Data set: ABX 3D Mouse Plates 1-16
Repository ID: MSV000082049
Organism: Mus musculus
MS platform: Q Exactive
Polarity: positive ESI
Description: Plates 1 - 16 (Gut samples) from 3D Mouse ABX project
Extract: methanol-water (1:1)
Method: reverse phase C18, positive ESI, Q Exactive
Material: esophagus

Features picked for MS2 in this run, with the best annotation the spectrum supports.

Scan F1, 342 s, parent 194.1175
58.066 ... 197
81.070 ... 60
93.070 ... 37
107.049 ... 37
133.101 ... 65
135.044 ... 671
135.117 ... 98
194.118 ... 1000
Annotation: Fragment formulas: 135.117 C10H15+, 135.044 C8H7O2+, 58.066 C3H8N+. The ion is C11H16NO2+. Estimated probability 1.00.
Possible structures for C11H16NO2 [M]+ (probability): 30% (4-carboxyphenyl)methyl-trimethylazanium, C[N+](C)(C)Cc1ccc(C(=O)O)cc1; 70% something else

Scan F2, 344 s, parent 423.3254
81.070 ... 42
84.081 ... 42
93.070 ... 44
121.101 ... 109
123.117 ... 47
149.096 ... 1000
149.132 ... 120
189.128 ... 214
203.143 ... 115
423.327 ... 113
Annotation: Fragment formulas: 203.143 C14H19O+, 189.128 C13H17O+, 149.132 C11H17+, 149.096 C10H13O+. The ion is best explained as C29H43O2+.

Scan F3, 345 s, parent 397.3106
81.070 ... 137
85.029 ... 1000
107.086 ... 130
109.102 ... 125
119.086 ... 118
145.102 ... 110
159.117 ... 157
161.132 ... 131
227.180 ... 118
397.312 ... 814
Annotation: Fragments: 161.132 C12H17+, 159.117 C12H15+, 85.029 C4H5O2+, 81.070 C6H9+. The ion is C27H41O2+. Estimated probability 0.91.
